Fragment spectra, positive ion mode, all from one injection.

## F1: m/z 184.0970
strong (>30%): 139.0755 [C8H11O2+ loss of CH3NO] 184.0970 [C9H14NO3+ precursor]
medium (5-30%): 125.0598 [C7H9O2+ loss of C2H5NO] 157.0860 [C8H13O3+ loss of HCN] 166.0862 [C9H12NO2+ loss of H2O] 167.0704 [C9H11O3+ loss of NH3]
weak (<5%): 72.0809 [C4H10N+] 81.0700 83.0492 [C5H7O+] 93.0700 95.0855 97.0649 [C6H9O+ loss of C3H5NO2] 100.0394 100.0757 105.0337 107.0493 111.0805 [C7H11O+ loss of C2H3NO2] 114.0914 121.0649 [C8H9O+ loss of CH5NO2] 121.1014 123.0440 124.0758 [C7H10NO+ loss of C2H4O2] 125.0235 126.0632 138.0914 140.0790 141.0549 142.0500 [C6H8NO3+ loss of C3H6] 142.0774 142.0865 [C7H12NO2+ loss of C2H2O] 149.0601 157.1010 167.1065 168.0739
Call: Ion C9H14NO3+, likely [M+H]+ of C9H13NO3; structure open. (p = 0.93). Retention time: 5.8 min.
Chance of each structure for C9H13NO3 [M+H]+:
  3-Aipta, CC(=O)C1=C(O)C(C(C)C)NC1=O: 15%
  not listed: 85%

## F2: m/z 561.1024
strong (>30%): 481.0920 [C28H17O8+ loss of CH4O4] 497.0870 [C28H17O9+ loss of CH2O2 + H2O] 543.0926 [C29H19O11+ loss of H2O] 561.1024 [C29H21O12+ precursor]
medium (5-30%): 203.0341 [C11H7O4+] 217.0497 [C12H9O4+] 245.0444 [C13H9O5+] 271.0601 [C15H11O5+] 273.0397 [C14H9O6+] 285.0396 [C15H9O6+] 287.0552 [C15H11O6+] 325.0345 [C17H9O7+] 451.0823 [C27H15O7+] 453.0992 469.0928 [C27H17O8+ loss of C2H4O4] 471.1089 [C27H19O8+ loss of C2H2O4] 479.0774 [C28H15O8+ loss of CH6O4] 482.0668 487.1029 [C27H19O9+ loss of C2H2O3] 498.0900 499.1024 [C28H19O9+ loss of CH2O3] 507.0704 [C29H15O9+ loss of 3 H2O] 515.0977 [C28H19O10+ loss of CH2O2] 525.0817 [C29H17O10+ loss of 2 H2O] 544.0960
weak (<5%): 193.0498 [C10H9O4+] 247.0603 [C13H11O5+] 289.0709 [C15H13O6+] 438.0721 441.1015 454.0630 457.0921 [C26H17O8+] 465.0593 475.1036 [C26H19O9+ loss of C3H2O3] 482.0904 483.0696
Call: Ion formula C29H21O12+; adduct and structure open. (p = 0.99). Retention time: 5.8 min.

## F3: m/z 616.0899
strong (>30%): 285.0395 [C12H15BrFN2+]
medium (5-30%): 286.0428 312.0325 314.0482 358.0380 376.0484 419.1757 [C23H22FN5O2+•] 616.0902 [C26H22BrF3N7O3+ precursor]
weak (<5%): 256.0428 284.0375 303.0511 332.0588 377.0514 598.0800
Call: Ion C26H22BrF3N7O3+; neutral C26H21BrF3N7O3, RDBE 18; structure open. Retention time: 5.7 min.

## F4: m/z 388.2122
strong (>30%): 86.0601 [C4H8NO+] 132.0657 [C5H10NO3+] 173.1327 [C13H17+] 342.2065 [C21H28NO3+ loss of CH2O2]
medium (5-30%): 58.0655 [C3H8N+] 67.0544 [C5H7+] 74.0602 [C3H8NO+] 81.0700 [C6H9+] 88.0758 [C4H10NO+] 90.0551 [C3H8NO2+] 93.0700 [C7H9+] 95.0856 [C7H11+] 100.0395 [C4H6NO2+] 102.0551 [C4H8NO2+] 104.0707 [C4H10NO2+] 107.0857 [C8H11+] 109.1013 [C8H13+] 121.1013 138.0551 [C7H8NO2+] 144.0656 [C6H10NO3+] 152.0706 [C8H10NO2+] 159.1169 [C12H15+] 163.1485 [C12H19+] 180.0656 [C9H10NO3+] 199.1484 [C15H19+] 201.1640 [C15H21+] 298.1806 [C19H24NO2+ loss of C3H6O3] 324.1960 [C21H26NO2+ loss of CH2O2 + H2O] 324.2898 331.1306 342.2986 343.2101 352.2853 370.2016 [C22H28NO4+ loss of H2O] 370.2948 388.2106 [C22H30NO5+ precursor]
Call: Ion formula C22H30NO5+; adduct and structure open. (p = 0.99). Retention time: 5.8 min.

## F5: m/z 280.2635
strong (>30%): 280.2634 [C18H34NO+ precursor]
medium (5-30%): 67.0544 [C5H7+] 69.0700 [C5H9+] 81.0699 [C6H9+] 95.0855 [C7H11+] 109.1012 [C8H13+] 250.2530 [C17H32N+ loss of CH2O]
weak (<5%): 55.0546 [C4H7+] 56.0498 [C3H6N+] 57.0702 [C4H9+] 58.0290 [C2H4NO+] 60.0447 [C2H6NO+] 68.0496 [C4H6N+] 71.0856 [C5H11+] 79.0542 [C6H7+] 82.0652 [C5H8N+] 83.0855 [C6H11+] 86.0600 [C4H8NO+] 88.0216 91.0542 [C7H7+] 93.0699 [C7H9+] 94.0652 [C6H8N+] 96.0809 [C6H10N+] 97.1012 [C7H13+] 98.0600 [C5H8NO+] 100.0757 [C5H10NO+] 105.0699 [C8H9+] 107.0856 [C8H11+] 116.0529 119.0856 [C9H11+] 121.1012 123.1168 [C9H15+] 133.1013 [C10H13+] 135.0805 [C9H11O+] 135.1169 [C10H15+] 262.2527 [C18H32N+ loss of H2O]
Call: Ion formula C18H34NO+; adduct and structure open. (p = 0.99). Retention time: 5.8 min.

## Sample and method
Species: Alternaria
Mass spectrometer: Q Exactive
Preparation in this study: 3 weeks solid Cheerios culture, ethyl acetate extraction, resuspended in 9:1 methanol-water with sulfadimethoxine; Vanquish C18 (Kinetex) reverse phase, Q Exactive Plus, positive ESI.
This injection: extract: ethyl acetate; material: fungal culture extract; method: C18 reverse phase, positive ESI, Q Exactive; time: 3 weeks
Data set: Chemical and Genetic Fungal Diversity
Tags: LCMS, ALTERNARIA
